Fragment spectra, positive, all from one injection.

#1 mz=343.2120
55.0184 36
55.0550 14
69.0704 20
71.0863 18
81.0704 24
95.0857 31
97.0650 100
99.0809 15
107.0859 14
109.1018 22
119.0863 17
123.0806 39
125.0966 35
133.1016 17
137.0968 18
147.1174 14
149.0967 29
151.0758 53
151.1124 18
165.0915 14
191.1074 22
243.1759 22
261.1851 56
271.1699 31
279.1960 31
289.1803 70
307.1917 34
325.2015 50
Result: Ion C18H31O6+, likely [M+H]+ of C18H30O6; structure open. (p = 0.80). Retention 511 s.
Fragment ions: 55.0184 C3H3O+; 55.0550 C4H7+; 69.0704 C5H9+; 71.0863 C5H11+; 81.0704 C6H9+; 95.0857 C7H11+; 97.0650 C6H9O+; 99.0809 C6H11O+; 107.0859 C8H11+; 109.1018 C8H13+; 119.0863 C9H11+; 123.0806 C8H11O+; 125.0966 C8H13O+; 133.1016 C10H13+; 137.0968 C9H13O+; 147.1174 C11H15+; 149.0967 C10H13O+; 151.0758 C9H11O2+; 151.1124 C10H15O+; 165.0915 C10H13O2+; 261.1851 C17H25O2+ loss of CH6O4; 271.1699 C18H23O2+ loss of H8O4; 279.1960 C17H27O3+ loss of CH2O2 + H2O; 289.1803 C18H25O3+ loss of 3 H2O; 307.1917 C18H27O4+ loss of 2 H2O; 325.2015 C18H29O5+ loss of H2O

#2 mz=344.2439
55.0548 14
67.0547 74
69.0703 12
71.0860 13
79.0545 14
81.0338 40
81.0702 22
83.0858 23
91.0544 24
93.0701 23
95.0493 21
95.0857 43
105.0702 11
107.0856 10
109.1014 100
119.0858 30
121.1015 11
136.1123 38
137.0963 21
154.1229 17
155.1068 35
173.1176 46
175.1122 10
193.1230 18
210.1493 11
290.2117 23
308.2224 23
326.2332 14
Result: Best formula C18H33NO5 as [M+H]+; not identified further. Retention 516 s.
Fragment ions: 55.0548 C4H7+; 67.0547 C5H7+; 69.0703 C5H9+; 71.0860 C5H11+; 79.0545 C6H7+; 81.0338 C5H5O+; 81.0702 C6H9+; 83.0858 C6H11+; 91.0544 C7H7+; 93.0701 C7H9+; 95.0493 C6H7O+; 95.0857 C7H11+; 105.0702 C8H9+; 107.0856 C8H11+; 109.1014 C8H13+; 119.0858 C9H11+; 121.1015 C9H13+; 136.1123 C9H14N+; 137.0963 C9H13O+; 154.1229 C9H16NO+; 155.1068 C9H15O2+; 173.1176 C9H17O3+; 175.1122 C12H15O+; 210.1493 C12H20NO2+; 290.2117 C18H28NO2+ loss of 3 H2O; 308.2224 C18H30NO3+ loss of 2 H2O; 326.2332 C18H32NO4+ loss of H2O

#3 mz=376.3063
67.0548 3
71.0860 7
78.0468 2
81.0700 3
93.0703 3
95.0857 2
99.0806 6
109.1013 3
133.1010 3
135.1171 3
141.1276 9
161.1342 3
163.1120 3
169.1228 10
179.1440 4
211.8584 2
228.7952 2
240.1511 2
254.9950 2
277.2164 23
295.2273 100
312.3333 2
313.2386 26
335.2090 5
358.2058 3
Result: Ion C20H42NO5+, likely [M+NH4]+ of C20H38O5; structure open. Class: Fatty Acyls. (p = 0.97). Retention 544 s.
Fragment ions: 71.0860 C5H11+; 99.0806 C6H11O+; 141.1276 C9H17O+; 169.1228 C10H17O2+; 179.1440 C12H19O+; 277.2164 C18H29O2+ loss of C2H13NO3; 295.2273 C18H31O3+ loss of C2H11NO2; 313.2386 C18H33O4+ loss of C2H9NO

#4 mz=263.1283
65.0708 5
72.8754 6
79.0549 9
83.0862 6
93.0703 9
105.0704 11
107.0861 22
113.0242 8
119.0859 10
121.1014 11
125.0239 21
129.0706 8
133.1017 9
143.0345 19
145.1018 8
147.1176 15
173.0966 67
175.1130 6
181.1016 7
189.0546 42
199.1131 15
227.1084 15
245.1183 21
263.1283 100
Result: The ion is C15H19O4+. (p = 1.00). Retention 546 s.
Fragment ions: 79.0549 C6H7+; 83.0862 C6H11+; 93.0703 C7H9+; 105.0704 C8H9+; 107.0861 C8H11+; 113.0242 C5H5O3+; 119.0859 C9H11+; 121.1014 C9H13+; 125.0239 C6H5O3+; 129.0706 C10H9+; 133.1017 C10H13+; 143.0345 C6H7O4+; 145.1018 C11H13+; 147.1176 C11H15+; 173.0966 C12H13O+ loss of C3H6O3; 175.1130 C12H15O+ loss of C3H4O3; 181.1016 C14H13+ loss of CH6O4; 189.0546 C11H9O3+ loss of C4H10O; 199.1131 C14H15O+ loss of CH2O2 + H2O; 245.1183 C15H17O3+ loss of H2O; 263.1283 precursor

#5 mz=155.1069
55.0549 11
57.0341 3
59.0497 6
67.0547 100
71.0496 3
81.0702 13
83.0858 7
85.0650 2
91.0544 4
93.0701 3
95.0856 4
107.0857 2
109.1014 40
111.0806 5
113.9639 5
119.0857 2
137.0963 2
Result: The ion is C9H15O2+. (p = 1.00). Retention 522 s.
Fragment ions: 55.0549 C4H7+; 59.0497 C3H7O+ loss of C6H8O; 67.0547 C5H7+ loss of C4H8O2; 81.0702 C6H9+ loss of C3H6O2; 83.0858 C6H11+ loss of C3H4O2; 95.0856 C7H11+ loss of C2H4O2; 109.1014 C8H13+ loss of CH2O2; 111.0806 C7H11O+ loss of C2H4O

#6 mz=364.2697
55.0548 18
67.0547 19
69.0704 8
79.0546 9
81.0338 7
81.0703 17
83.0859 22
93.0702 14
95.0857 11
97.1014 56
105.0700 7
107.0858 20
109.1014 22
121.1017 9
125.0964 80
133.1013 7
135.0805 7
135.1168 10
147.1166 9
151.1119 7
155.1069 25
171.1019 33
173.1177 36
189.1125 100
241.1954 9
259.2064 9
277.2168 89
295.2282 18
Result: Ion C18H38NO6+, likely [M+NH4]+ of C18H34O6; structure open. (p = 0.95). Retention 520 s.
Fragment ions: 55.0548 C4H7+; 67.0547 C5H7+; 69.0704 C5H9+; 79.0546 C6H7+; 81.0338 C5H5O+; 81.0703 C6H9+; 83.0859 C6H11+; 93.0702 C7H9+; 95.0857 C7H11+; 97.1014 C7H13+; 105.0700 C8H9+; 107.0858 C8H11+; 109.1014 C8H13+; 121.1017 C9H13+; 125.0964 C8H13O+; 133.1013 C10H13+; 135.0805 C9H11O+; 135.1168 C10H15+; 147.1166 C11H15+; 151.1119 C10H15O+; 155.1069 C9H15O2+; 171.1019 C9H15O3+; 173.1177 C9H17O3+; 189.1125 C9H17O4+

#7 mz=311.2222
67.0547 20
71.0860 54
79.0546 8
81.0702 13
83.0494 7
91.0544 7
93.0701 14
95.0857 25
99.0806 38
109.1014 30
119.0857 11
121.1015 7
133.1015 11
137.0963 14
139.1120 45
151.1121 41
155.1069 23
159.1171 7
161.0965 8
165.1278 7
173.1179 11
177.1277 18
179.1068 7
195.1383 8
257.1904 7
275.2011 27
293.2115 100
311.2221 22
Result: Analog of FA 18:2;O; mass difference +13.9793, +O -H2. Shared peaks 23, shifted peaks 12. Likely C18H30O4, observed as [M+H]+. The formula is firmer than the structure. Retention 534 s.
Fragment ions: 67.0547 C5H7+; 71.0860 C5H11+; 79.0546 C6H7+; 81.0702 C6H9+; 83.0494 C5H7O+; 91.0544 C7H7+; 93.0701 C7H9+; 95.0857 C7H11+; 99.0806 C6H11O+; 109.1014 C8H13+; 119.0857 C9H11+; 121.1015 C9H13+; 133.1015 C10H13+; 137.0963 C9H13O+; 151.1121 C10H15O+; 161.0965 C11H13O+; 165.1278 C11H17O+; 177.1277 C12H17O+; 179.1068 C11H15O2+; 195.1383 C12H19O2+; 257.1904 C18H25O+ loss of 3 H2O; 275.2011 C18H27O2+ loss of 2 H2O; 293.2115 C18H29O3+ loss of H2O; 311.2221 precursor

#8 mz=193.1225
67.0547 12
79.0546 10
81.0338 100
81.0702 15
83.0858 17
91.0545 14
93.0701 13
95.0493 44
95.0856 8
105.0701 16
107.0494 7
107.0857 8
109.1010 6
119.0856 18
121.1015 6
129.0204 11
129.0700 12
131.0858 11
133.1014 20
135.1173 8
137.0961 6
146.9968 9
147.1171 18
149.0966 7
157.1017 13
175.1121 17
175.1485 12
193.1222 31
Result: The ion is C12H17O2+. (p = 1.00). Retention 531 s.
Fragment ions: 67.0547 C5H7+; 79.0546 C6H7+; 81.0338 C5H5O+; 81.0702 C6H9+; 83.0858 C6H11+; 91.0545 C7H7+; 93.0701 C7H9+; 95.0493 C6H7O+ loss of C6H10O; 95.0856 C7H11+ loss of C5H6O2; 105.0701 C8H9+ loss of C4H8O2; 107.0494 C7H7O+ loss of C5H10O; 107.0857 C8H11+ loss of C4H6O2; 109.1010 C8H13+ loss of C4H4O2; 119.0856 C9H11+ loss of C3H6O2; 121.1015 C9H13+ loss of C3H4O2; 129.0700 C10H9+ loss of C2H8O2; 131.0858 C10H11+ loss of C2H6O2; 133.1014 C10H13+ loss of C2H4O2; 135.1173 C10H15+ loss of C2H2O2; 137.0961 C9H13O+ loss of C3H4O; 147.1171 C11H15+ loss of CH2O2; 149.0966 C10H13O+ loss of C2H4O; 157.1017 C12H13+ loss of 2 H2O; 175.1121 C12H15O+ loss of H2O; 193.1222 precursor

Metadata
Instrument: Q Exactive
Extract: methanol-water 1:1
Method: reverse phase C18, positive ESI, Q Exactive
Material: Tomato
Project: Burger ingredients common human diet
Keywords: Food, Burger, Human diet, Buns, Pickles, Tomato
